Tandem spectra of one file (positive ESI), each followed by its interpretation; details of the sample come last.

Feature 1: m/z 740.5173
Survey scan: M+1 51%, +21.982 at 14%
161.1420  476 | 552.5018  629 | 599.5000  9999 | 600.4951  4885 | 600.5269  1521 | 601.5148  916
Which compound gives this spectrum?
phosphatidylethanolamine; PE 36:4; C41H74NO8P; [M+H]+. Retention time: 249 s. Collision energy 20.

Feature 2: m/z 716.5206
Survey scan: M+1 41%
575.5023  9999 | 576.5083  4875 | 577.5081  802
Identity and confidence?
Level 3: PE 34:2 | C39H74NO8P | [M+H]+. Retention time: 258 s. Collision energy 20.
Peak formulas, by exact mass: m/z 575.5023 C37H67O4+ (C2H8NO4P lost)

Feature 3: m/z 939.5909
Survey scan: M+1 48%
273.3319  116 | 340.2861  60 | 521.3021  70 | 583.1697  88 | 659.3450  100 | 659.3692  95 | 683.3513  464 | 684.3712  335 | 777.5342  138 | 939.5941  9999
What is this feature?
No confident match or formula. Retention time: 251 s. Collision energy 20.

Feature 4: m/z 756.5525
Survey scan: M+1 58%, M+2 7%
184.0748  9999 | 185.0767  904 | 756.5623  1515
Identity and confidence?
phosphatidylcholine; PC 34:3; C42H78NO8P; [M+H]+. Sum composition; the individual chains are not resolved. Retention time: 243 s. Collision energy 20.
Peak formulas, by exact mass: m/z 184.0748 C12H10NO+ | m/z 756.5623 precursor

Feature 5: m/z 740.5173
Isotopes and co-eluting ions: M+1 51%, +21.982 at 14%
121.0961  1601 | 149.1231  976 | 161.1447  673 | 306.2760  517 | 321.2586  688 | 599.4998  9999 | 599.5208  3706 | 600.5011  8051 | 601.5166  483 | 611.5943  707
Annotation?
[M+H]+ of PE 36:4, C41H74NO8P (rule-based lipid annotation). Sum composition; the individual chains are not resolved. Retention time: 250 s. Collision energy 20.
Peak formulas, by exact mass: m/z 321.2586 C24H33+ | m/z 600.5011 C38H66NO4+ (C3H9O4P lost) | m/z 601.5166 C39H69O4+ (C2H6NO4P lost)

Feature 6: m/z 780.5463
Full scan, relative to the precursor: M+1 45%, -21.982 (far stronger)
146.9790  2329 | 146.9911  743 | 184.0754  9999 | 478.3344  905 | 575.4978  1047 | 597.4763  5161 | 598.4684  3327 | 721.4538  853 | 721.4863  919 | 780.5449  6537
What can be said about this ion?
Unassigned. Retention time: 254 s. Collision energy 20.

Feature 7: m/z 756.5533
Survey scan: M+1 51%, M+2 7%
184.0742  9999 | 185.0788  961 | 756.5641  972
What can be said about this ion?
Ion C42H79NO8P+, likely [M+H]+ of C42H78NO8P; structure open. Likely class: Glycerophospholipids. Retention time: 242 s. Collision energy 20.
Peak formulas, by exact mass: m/z 184.0742 C5H15NO4P+

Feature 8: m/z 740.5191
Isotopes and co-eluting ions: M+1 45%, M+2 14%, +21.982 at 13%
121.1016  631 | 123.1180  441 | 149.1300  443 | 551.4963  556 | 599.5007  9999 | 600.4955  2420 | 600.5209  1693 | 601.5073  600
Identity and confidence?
PE 36:4, C41H74NO8P, [M+H]+; phosphatidylethanolamine by its class-specific fragments. Only the total of carbons and double bonds is known. Retention time: 248 s. Collision energy 20.
Peak formulas, by exact mass: m/z 121.1016 C9H13+ | m/z 599.5007 C39H67O4+ (C2H8NO4P lost)

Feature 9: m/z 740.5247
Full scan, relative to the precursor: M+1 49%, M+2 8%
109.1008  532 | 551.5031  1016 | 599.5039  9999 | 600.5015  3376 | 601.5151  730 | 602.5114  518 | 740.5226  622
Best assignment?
Level 3: PE 36:4 | C41H74NO8P | [M+H]+. Only the total of carbons and double bonds is known. Retention time: 247 s. Collision energy 20.
Peak formulas, by exact mass: m/z 109.1008 C8H13+ | m/z 551.5031 C35H67O4+ (C6H8NO4P lost) | m/z 599.5039 C39H67O4+ (C2H8NO4P lost) | m/z 600.5015 C38H66NO4+ (C3H9O4P lost) | m/z 740.5226 precursor

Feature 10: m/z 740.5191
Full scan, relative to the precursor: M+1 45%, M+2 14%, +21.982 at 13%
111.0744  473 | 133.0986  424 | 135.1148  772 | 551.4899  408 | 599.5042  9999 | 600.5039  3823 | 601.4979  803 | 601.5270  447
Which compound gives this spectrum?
[M+H]+ of PE 36:4, C41H74NO8P (rule-based lipid annotation). Retention time: 249 s. Collision energy 20.
Peak formulas, by exact mass: m/z 599.5042 C39H67O4+ (C2H8NO4P lost)

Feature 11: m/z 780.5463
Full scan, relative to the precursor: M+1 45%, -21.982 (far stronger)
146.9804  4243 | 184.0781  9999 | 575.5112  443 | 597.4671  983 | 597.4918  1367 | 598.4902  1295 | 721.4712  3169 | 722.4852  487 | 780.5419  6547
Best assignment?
Not annotated. Retention time: 255 s. Collision energy 20.

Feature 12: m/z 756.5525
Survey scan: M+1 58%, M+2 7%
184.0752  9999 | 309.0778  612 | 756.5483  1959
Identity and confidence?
Ion C42H79NO8P+, likely [M+H]+ of C42H78NO8P; structure open. Likely class: Glycerophospholipids. Retention time: 242 s. Collision energy 20.
Peak formulas, by exact mass: m/z 184.0752 C12H10NO+ | m/z 756.5483 precursor

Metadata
Listed for the study as a whole: Oryza sativa, blank sample, Lactuca sativa var. capitata, Allium cepa
Instrument: Waters Xevo G2 Q-Tof
Run details: organism: Oryza rufipogon; strain: W1866; tissue: caryopsis; biomaterial provider: National BioResource Project
Project: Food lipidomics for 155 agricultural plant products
